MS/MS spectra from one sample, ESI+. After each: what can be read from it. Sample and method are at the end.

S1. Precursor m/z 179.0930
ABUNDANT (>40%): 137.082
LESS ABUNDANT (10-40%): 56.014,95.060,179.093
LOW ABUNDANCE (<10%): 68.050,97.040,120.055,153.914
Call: Ion formula C8H11N4O+; adduct and structure open. Confidence 1.00. Retention 456 s.
Annotated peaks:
  56.014 C2H2NO+
  68.050 C4H6N+
  95.060 C5H7N2+ loss of C3H4N2O
  97.040 C4H5N2O+ loss of C4H6N2
  120.055 C6H6N3+ loss of C2H5NO
  137.082 C6H9N4+ loss of C2H2O
  179.093 C8H11N4O+ precursor

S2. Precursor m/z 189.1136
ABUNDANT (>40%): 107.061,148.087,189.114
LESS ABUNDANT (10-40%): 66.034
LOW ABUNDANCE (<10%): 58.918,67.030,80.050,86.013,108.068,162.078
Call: Ion formula C10H13N4+; adduct and structure open. Confidence 1.00. Retention 602 s.
Annotated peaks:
  66.034 C4H4N+
  80.050 C5H6N+
  107.061 C6H7N2+ loss of C4H6N2
  148.087 C8H10N3+ loss of C2H3N
  189.114 C10H13N4+ precursor

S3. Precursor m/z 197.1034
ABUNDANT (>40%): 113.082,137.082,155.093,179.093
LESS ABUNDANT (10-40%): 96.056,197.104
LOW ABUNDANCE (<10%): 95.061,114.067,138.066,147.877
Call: Likely formula C8H12N4O2 ([M+H]+, ion C8H13N4O2+). Confidence 0.99. Retention 602 s.
Annotated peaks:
  95.061 C5H7N2+
  96.056 C4H6N3+
  113.082 C4H9N4+ loss of C4H4O2
  137.082 C6H9N4+ loss of C2H4O2
  138.066 C6H8N3O+ loss of C2H5NO
  155.093 C6H11N4O+ loss of C2H2O
  179.093 C8H11N4O+ loss of H2O
  197.104 C8H13N4O2+ precursor

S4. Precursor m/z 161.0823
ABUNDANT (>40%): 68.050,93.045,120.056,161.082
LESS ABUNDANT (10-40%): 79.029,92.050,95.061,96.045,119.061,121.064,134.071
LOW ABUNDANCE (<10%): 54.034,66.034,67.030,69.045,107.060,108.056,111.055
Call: Ion formula C8H9N4+; adduct and structure open. Confidence 1.00. Retention 634 s.
Annotated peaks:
  54.034 C3H4N+
  66.034 C4H4N+ loss of C4H5N3
  67.030 C3H3N2+ loss of C5H6N2
  68.050 C4H6N+ loss of C4H3N3
  69.045 C3H5N2+ loss of C5H4N2
  79.029 C4H3N2+ loss of C4H6N2
  92.050 C6H6N+ loss of C2H3N3
  93.045 C5H5N2+ loss of C3H4N2
  95.061 C5H7N2+ loss of C3H2N2
  107.060 C6H7N2+ loss of C2H2N2
  108.056 C5H6N3+ loss of C3H3N
  119.061 C7H7N2+ loss of CH2N2
  120.056 C6H6N3+ loss of C2H3N
  121.064 C6H7N3+•
  134.071 C7H8N3+ loss of HCN
  161.082 C8H9N4+ precursor

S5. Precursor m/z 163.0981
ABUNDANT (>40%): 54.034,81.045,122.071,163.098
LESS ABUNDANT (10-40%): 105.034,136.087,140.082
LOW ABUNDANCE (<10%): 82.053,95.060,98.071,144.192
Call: Ion formula C8H11N4+; adduct and structure open. Confidence 1.00. Retention 510 s.
Annotated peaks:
  54.034 C3H4N+
  81.045 C4H5N2+ loss of C4H6N2
  95.060 C5H7N2+ loss of C3H4N2
  98.071 C4H8N3+ loss of C4H3N
  122.071 C6H8N3+ loss of C2H3N
  136.087 C7H10N3+ loss of HCN
  163.098 C8H11N4+ precursor

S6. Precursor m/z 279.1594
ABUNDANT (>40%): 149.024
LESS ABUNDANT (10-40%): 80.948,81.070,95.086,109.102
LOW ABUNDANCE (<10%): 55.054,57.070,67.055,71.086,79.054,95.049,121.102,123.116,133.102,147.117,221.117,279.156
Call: Formula C16H22O4, ion [M+H]+. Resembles Dibutyl phthalate (CCCCOC(=O)c1ccccc1C(=O)OCCCC) but not peak for peak; possibly an isomer. Could also be O=C1CCC2(CC1)OOC1(O2)C2CC3CC(C2)CC1C3. Belongs to Benzene and substituted derivatives. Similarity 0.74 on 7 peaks. Retention 329 s.
Annotated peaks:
  55.054 C4H7+
  57.070 C4H9+
  67.055 C5H7+
  79.054 C6H7+
  81.070 C6H9+
  95.086 C7H11+
  109.102 C8H13+
  121.102 C9H13+
  123.116 C9H15+
  133.102 C10H13+
  149.024 C8H5O3+

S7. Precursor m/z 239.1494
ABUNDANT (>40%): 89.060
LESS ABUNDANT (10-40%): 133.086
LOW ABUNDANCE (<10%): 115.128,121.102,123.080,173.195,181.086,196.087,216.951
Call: Ion formula C10H23O6+; adduct and structure open. Likely class: Organooxygen compounds. May be an in-source fragment. Confidence 0.99. Retention 341 s.
Annotated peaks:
  89.060 C4H9O2+
  121.102 C9H13+
  123.080 C8H11O+
  133.086 C6H13O3+

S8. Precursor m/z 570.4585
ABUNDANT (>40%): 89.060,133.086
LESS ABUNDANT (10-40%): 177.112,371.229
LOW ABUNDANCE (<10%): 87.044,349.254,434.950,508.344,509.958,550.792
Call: Likely formula C29H60O9 ([M+NH4]+, ion C29H64NO9+). Likely class: Organooxygen compounds. Confidence 0.95. Retention 358 s.
Annotated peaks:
  87.044 C4H7O2+
  89.060 C4H9O2+
  133.086 C6H13O3+
  177.112 C8H17O4+
  371.229 C16H35O9+
Candidates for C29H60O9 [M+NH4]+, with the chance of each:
  0.26 CCCCCCCCCCCC(C)OCCOCCOCCOCCOCCOCCOCCOCCO
  0.14 CCCCCCCCCCCCCOCCOCCOCCOCCOCCOCCOCCOCCO
  0.04 CCCCCCCCCCC(CC)OCCOCCOCCOCCOCCOCCOCCOCCO (in silico)
  0.03 CCCCCCC(CCCCCC)OCCOCCOCCOCCOCCOCCOCCOCCO (in silico)
  0.53 not listed

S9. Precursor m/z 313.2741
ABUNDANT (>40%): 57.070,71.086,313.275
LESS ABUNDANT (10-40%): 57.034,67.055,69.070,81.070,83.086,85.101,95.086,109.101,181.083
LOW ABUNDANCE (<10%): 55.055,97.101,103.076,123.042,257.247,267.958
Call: Ion formula C19H37O3+; adduct and structure open. Likely class: Glycerolipids. Confidence 1.00. Retention 371 s.
Annotated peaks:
  55.055 C4H7+
  57.034 C3H5O+
  57.070 C4H9+
  67.055 C5H7+
  69.070 C5H9+
  71.086 C5H11+
  81.070 C6H9+
  83.086 C6H11+
  85.101 C6H13+
  95.086 C7H11+
  97.101 C7H13+
  103.076 C5H11O2+
  109.101 C8H13+
  257.247 C16H33O2+ loss of C3H4O
  313.275 C19H37O3+ precursor

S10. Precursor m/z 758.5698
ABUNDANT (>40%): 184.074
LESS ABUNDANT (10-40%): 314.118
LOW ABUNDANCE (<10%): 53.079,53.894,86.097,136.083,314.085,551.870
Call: [M+H]+ of PC 34:2, C42H80NO8P (rule-based lipid annotation). Retention 429 s.
Annotated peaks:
  86.097 C5H12N+
  184.074 C5H15NO4P+

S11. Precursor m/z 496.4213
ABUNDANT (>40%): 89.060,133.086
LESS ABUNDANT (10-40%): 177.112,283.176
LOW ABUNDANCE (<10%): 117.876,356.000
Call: Likely formula C26H54O7 ([M+NH4]+, ion C26H58NO7+). Likely class: Organooxygen compounds. Confidence 0.91. Retention 377 s.
Annotated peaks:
  283.176 C12H27O7+
Candidates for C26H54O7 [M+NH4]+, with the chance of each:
  0.30 3,6,9,12,15,18-Hexaoxadotriacontan-1-ol, CCCCCCCCCCCCCCOCCOCCOCCOCCOCCOCCO
  0.07 CCCCCCCCCCCCC(C)OCCOCCOCCOCCOCCOCCO (in silico)
  0.63 not listed

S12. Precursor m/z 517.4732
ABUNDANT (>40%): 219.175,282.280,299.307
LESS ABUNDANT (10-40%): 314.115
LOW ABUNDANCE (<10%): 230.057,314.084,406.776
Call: Level 4: C33H60N2O2 | [M+H]+. Retention 380 s.
Annotated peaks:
  219.175 C15H23O+
  282.280 C18H36NO+
  299.307 C18H39N2O+

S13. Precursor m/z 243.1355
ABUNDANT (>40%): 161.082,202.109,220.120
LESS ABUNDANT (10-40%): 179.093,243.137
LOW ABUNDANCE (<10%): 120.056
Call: Ion formula C12H15N6+; adduct and structure open. This ion alone may not settle the call. Confidence 0.98. Retention 602 s.
Annotated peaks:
  120.056 C6H6N3+
  161.082 C8H9N4+ loss of C4H6N2
  202.109 C10H12N5+ loss of C2H3N
  243.137 C12H15N6+ precursor

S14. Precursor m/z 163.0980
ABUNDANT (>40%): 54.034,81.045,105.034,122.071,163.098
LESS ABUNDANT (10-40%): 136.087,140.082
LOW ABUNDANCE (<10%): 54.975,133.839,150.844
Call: Ion formula C8H11N4+; adduct and structure open. Confidence 1.00. Retention 464 s.
Annotated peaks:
  54.034 C3H4N+
  81.045 C4H5N2+ loss of C4H6N2
  122.071 C6H8N3+ loss of C2H3N
  136.087 C7H10N3+ loss of HCN
  163.098 C8H11N4+ precursor

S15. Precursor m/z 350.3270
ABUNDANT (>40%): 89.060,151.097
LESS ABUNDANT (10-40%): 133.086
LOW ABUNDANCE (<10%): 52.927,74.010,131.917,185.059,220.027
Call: Likely formula C19H40O4 ([M+NH4]+, ion C19H44NO4+). Likely class: Organooxygen compounds. Confidence 0.93. Retention 361 s.
Annotated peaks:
  151.097 C6H15O4+
Candidates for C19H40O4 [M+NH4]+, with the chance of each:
  0.50 2-[2-(2-tridecoxyethoxy)ethoxy]ethanol, CCCCCCCCCCCCCOCCOCCOCCO
  0.09 2-[2-(2-tridecan-2-yloxyethoxy)ethoxy]ethanol, CCCCCCCCCCCC(C)OCCOCCOCCO
  0.41 not listed

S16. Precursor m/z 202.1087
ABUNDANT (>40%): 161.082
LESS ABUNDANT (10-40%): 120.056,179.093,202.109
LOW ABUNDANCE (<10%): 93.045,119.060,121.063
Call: Ion formula C10H12N5+; adduct and structure open. Confidence 1.00. Retention 628 s.
Annotated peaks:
  120.056 C6H6N3+ loss of C4H6N2
  161.082 C8H9N4+ loss of C2H3N
  202.109 C10H12N5+ precursor

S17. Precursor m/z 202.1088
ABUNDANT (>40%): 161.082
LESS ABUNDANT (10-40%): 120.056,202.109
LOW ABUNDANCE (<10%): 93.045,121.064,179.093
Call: Ion formula C10H12N5+; adduct and structure open. Confidence 1.00. Retention 601 s.
Annotated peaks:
  93.045 C5H5N2+
  120.056 C6H6N3+ loss of C4H6N2
  161.082 C8H9N4+ loss of C2H3N
  202.109 C10H12N5+ precursor

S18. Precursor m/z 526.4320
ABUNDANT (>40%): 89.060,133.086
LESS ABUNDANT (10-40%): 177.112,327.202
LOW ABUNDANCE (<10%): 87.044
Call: Likely formula C27H56O8 ([M+NH4]+, ion C27H60NO8+). Likely class: Organooxygen compounds. Confidence 0.99. Retention 358 s.
Annotated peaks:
  87.044 C4H7O2+
  327.202 C14H31O8+
Candidates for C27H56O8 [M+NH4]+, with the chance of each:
  0.19 CCCCCCCCCCCCCOCCOCCOCCOCCOCCOCCOCCO
  0.10 CCCCCCCCCCCC(C)OCCOCCOCCOCCOCCOCCOCCO (in silico)
  0.71 not listed

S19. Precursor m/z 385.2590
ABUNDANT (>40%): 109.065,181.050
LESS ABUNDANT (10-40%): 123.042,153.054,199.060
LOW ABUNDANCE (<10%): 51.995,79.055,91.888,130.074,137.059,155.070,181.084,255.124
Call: Likely formula C21H36O6 ([M+H]+, ion C21H37O6+). Confidence 0.94. Retention 373 s.
Annotated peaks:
  79.055 C6H7+
  109.065 C7H9O+
  153.054 C8H9O3+
  155.070 C8H11O3+
  181.050 C9H9O4+
  199.060 C9H11O5+
Candidates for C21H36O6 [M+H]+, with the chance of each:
  0.22 tributyl cyclohexane-1,2,3-tricarboxylate, CCCCOC(=O)C1CCCC(C(=O)OCCCC)C1C(=O)OCCCC
  0.15 tributyl cyclohexane-1,2,4-tricarboxylate, CCCCOC(=O)C1CCC(C(=O)OCCCC)C(C(=O)OCCCC)C1
  0.09 tris(2-methylpropyl) cyclohexane-1,2,3-tricarboxylate, CC(C)COC(=O)C1CCCC(C(=O)OCC(C)C)C1C(=O)OCC(C)C
  0.06 tributyl cyclohexane-1,3,5-tricarboxylate, CCCCOC(=O)C1CC(C(=O)OCCCC)CC(C(=O)OCCCC)C1
  0.06 tris(2-methylpropyl) cyclohexane-1,2,4-tricarboxylate, CC(C)COC(=O)C1CCC(C(=O)OCC(C)C)C(C(=O)OCC(C)C)C1
  0.42 not listed

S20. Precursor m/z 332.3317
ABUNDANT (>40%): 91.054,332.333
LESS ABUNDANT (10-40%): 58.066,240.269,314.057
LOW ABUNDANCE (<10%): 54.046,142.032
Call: Benzyl-dimethyl-tetradecylammonium, CCCCCCCCCCCCCC[N+](C)(C)Cc1ccccc1 or a close isomer (C23H42N, [M]+). Likely class: Benzene and substituted derivatives. Confidence 0.94. Retention 325 s.
Annotated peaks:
  58.066 C3H8N+
  91.054 C7H7+
  240.269 C16H34N+ loss of C7H8
  332.333 C23H42N+ precursor
Candidates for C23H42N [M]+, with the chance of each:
  0.94 Benzyl-dimethyl-tetradecylammonium, CCCCCCCCCCCCCC[N+](C)(C)Cc1ccccc1
  0.06 not listed

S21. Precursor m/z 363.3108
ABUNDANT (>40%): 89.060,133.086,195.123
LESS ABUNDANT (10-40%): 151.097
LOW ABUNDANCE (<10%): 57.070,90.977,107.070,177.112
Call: Likely formula C20H42O5 ([M+H]+, ion C20H43O5+). Likely class: Organooxygen compounds. Confidence 0.97. Retention 343 s.
Annotated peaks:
  57.070 C4H9+
  107.070 C4H11O3+
  151.097 C6H15O4+
  195.123 C8H19O5+
Candidates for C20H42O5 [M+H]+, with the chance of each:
  0.30 3,6,9,12-Tetraoxatetracosan-1-ol, CCCCCCCCCCCCOCCOCCOCCOCCO
  0.03 2-[2-[2-[2-(3-methylundecoxy)ethoxy]ethoxy]ethoxy]ethanol, CCCCCCCCC(C)CCOCCOCCOCCOCCO
  0.03 2-[2-[2-(2-dodecan-2-yloxyethoxy)ethoxy]ethoxy]ethanol, CCCCCCCCCCC(C)OCCOCCOCCOCCO
  0.64 not listed

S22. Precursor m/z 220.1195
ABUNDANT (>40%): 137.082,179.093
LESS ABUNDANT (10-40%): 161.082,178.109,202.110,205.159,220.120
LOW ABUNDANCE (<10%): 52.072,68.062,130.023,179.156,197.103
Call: Best ion formula, uncertain: C10H14N5O+. Confidence 0.64. Retention 603 s.
Annotated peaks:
  137.082 C6H9N4+ loss of C4H5NO
  161.082 C8H9N4+ loss of C2H5NO
  178.109 C8H12N5+ loss of C2H2O
  179.093 C8H11N4O+ loss of C2H3N
  202.110 C10H12N5+ loss of H2O
  220.120 C10H14N5O+ precursor

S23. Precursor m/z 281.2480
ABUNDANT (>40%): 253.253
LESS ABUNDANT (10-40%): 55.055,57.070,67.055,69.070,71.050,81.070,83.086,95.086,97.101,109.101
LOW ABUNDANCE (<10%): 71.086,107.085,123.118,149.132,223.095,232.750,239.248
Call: Ion formula C18H33O2+; adduct and structure open. Confidence 1.00. Retention 370 s.
Annotated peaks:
  55.055 C4H7+
  57.070 C4H9+
  67.055 C5H7+
  69.070 C5H9+
  71.050 C4H7O+
  71.086 C5H11+
  81.070 C6H9+
  83.086 C6H11+
  95.086 C7H11+
  97.101 C7H13+
  107.085 C8H11+
  109.101 C8H13+
  123.118 C9H15+
  149.132 C11H17+
  253.253 C17H33O+ loss of CO
Candidates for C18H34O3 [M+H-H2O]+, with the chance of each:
  0.49 5-Ketostearic acid, CCCCCCCCCCCCCC(=O)CCCC(=O)O
  0.03 6-[(1S)-1-hydroxytridecyl]oxan-2-one, CCCCCCCCCCCCC(O)C1CCCC(=O)O1
  0.48 not listed

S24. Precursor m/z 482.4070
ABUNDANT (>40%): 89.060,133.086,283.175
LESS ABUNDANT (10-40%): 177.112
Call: Likely formula C25H52O7 ([M+NH4]+, ion C25H56NO7+). Likely class: Organooxygen compounds. Confidence 0.93. Retention 358 s.
Annotated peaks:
  283.175 C12H27O7+
Candidates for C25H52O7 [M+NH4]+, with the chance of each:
  0.28 CCCCCCCCCCCCCOCCOCCOCCOCCOCCOCCO
  0.06 CCCCCCCCCCCC(C)OCCOCCOCCOCCOCCOCCO (in silico)
  0.66 not listed

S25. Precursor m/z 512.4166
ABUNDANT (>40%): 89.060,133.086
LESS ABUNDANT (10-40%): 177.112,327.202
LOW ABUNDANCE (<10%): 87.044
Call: Likely formula C26H54O8 ([M+NH4]+, ion C26H58NO8+). Likely class: Organooxygen compounds. Confidence 0.96. Retention 339 s.
Annotated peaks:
  87.044 C4H7O2+
  89.060 C4H9O2+
  133.086 C6H13O3+
  177.112 C8H17O4+
  327.202 C14H31O8+
Candidates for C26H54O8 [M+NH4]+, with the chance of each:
  0.30 Dodecylheptaglycol, CCCCCCCCCCCCOCCOCCOCCOCCOCCOCCOCCO
  0.05 CCCCCCCCCCC(C)OCCOCCOCCOCCOCCOCCOCCO (in silico)
  0.65 not listed

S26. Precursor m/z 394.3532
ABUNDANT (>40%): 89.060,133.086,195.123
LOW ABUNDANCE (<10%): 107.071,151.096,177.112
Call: Likely formula C21H44O5 ([M+NH4]+, ion C21H48NO5+). Likely class: Organooxygen compounds. Confidence 0.98. Retention 360 s.
Annotated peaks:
  107.071 C4H11O3+
  151.096 C6H15O4+
  195.123 C8H19O5+
Candidates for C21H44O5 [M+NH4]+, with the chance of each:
  0.13 2-[2-[2-(2-tridecoxyethoxy)ethoxy]ethoxy]ethanol, CCCCCCCCCCCCCOCCOCCOCCOCCO
  0.06 2-[2-[2-(2-tridecan-7-yloxyethoxy)ethoxy]ethoxy]ethanol, CCCCCCC(CCCCCC)OCCOCCOCCOCCO
  0.04 CCCCCCCCCCCC(C)OCCOCCOCCOCCO (in silico)
  0.77 not listed

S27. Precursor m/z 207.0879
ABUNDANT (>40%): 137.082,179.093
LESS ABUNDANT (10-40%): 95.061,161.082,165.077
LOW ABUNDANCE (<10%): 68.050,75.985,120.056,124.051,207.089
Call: Ion formula C9H11N4O2+; adduct and structure open. Confidence 0.99. Retention 618 s.
Annotated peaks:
  95.061 C5H7N2+
  120.056 C6H6N3+ loss of C3H5NO2
  124.051 C5H6N3O+ loss of C4H5NO
  137.082 C6H9N4+ loss of C3H2O2
  161.082 C8H9N4+ loss of CH2O2
  165.077 C7H9N4O+ loss of C2H2O
  179.093 C8H11N4O+ loss of CO
  207.089 C9H11N4O2+ precursor

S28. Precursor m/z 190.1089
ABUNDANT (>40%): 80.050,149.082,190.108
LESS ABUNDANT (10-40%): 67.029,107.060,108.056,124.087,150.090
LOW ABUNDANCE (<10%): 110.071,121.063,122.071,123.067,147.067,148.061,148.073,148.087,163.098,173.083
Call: Ion formula C9H12N5+; adduct and structure open. Confidence 0.98. Retention 601 s.
Annotated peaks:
  67.029 C3H3N2+
  80.050 C5H6N+
  107.060 C6H7N2+ loss of C3H5N3
  108.056 C5H6N3+ loss of C4H6N2
  110.071 C5H8N3+ loss of C4H4N2
  122.071 C6H8N3+ loss of C3H4N2
  124.087 C6H10N3+ loss of C3H2N2
  147.067 C7H7N4+ loss of C2H5N
  148.061 C6H6N5+ loss of C3H6
  148.087 C8H10N3+ loss of CH2N2
  149.082 C7H9N4+ loss of C2H3N
  150.090 C7H10N4+•
  163.098 C8H11N4+ loss of HCN
  173.083 C9H9N4+ loss of NH3
  190.108 C9H12N5+ precursor

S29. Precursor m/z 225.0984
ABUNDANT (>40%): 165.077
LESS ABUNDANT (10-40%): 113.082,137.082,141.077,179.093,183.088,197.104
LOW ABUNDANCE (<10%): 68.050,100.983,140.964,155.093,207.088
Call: Likely formula C9H12N4O3 ([M+H]+, ion C9H13N4O3+). Confidence 0.83. Retention 603 s.
Annotated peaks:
  68.050 C4H6N+
  113.082 C4H9N4+
  137.082 C6H9N4+ loss of C3H4O3
  141.077 C5H9N4O+ loss of C4H4O2
  155.093 C6H11N4O+ loss of C3H2O2
  165.077 C7H9N4O+ loss of C2H4O2
  179.093 C8H11N4O+ loss of CH2O2
  183.088 C7H11N4O2+ loss of C2H2O
  197.104 C8H13N4O2+ loss of CO
  207.088 C9H11N4O2+ loss of H2O

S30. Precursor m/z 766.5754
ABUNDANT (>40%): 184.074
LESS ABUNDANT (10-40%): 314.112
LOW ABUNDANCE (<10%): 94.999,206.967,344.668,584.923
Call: Level 3: PC O-36:5 | C44H80NO7P | [M+H]+. Retention 378 s.
Annotated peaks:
  184.074 C5H15NO4P+

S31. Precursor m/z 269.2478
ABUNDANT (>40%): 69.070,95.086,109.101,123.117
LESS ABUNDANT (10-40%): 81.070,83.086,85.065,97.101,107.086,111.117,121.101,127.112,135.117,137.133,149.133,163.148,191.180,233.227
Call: Likely formula C17H32O2 ([M+H]+, ion C17H33O2+). Confidence 0.86. Retention 323 s.
Annotated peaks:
  69.070 C5H9+
  81.070 C6H9+
  83.086 C6H11+
  85.065 C5H9O+
  95.086 C7H11+
  97.101 C7H13+
  107.086 C8H11+
  109.101 C8H13+
  111.117 C8H15+
  121.101 C9H13+
  123.117 C9H15+
  127.112 C8H15O+
  135.117 C10H15+
  137.133 C10H17+
  191.180 C14H23+ loss of C3H10O2
  233.227 C17H29+ loss of 2 H2O
Candidates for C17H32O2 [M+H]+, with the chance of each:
  0.16 CC(O)CC1C(C)(O)CCC2C(C)(C)CCCC21C
  0.84 not listed

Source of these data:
Species: Homo sapiens
Mass spectrometer: Q Exactive
Study design: Untargeted LC-MS/MS profiling of plasma from patients with osteoarthritis. The runs are individual patient samples together with pooled QC and blanks, with no comparison groups.
This injection: material: plasma; clinical group: osteoarthritis
Data set: 05122022 Osteoarthritis plasma
Accession: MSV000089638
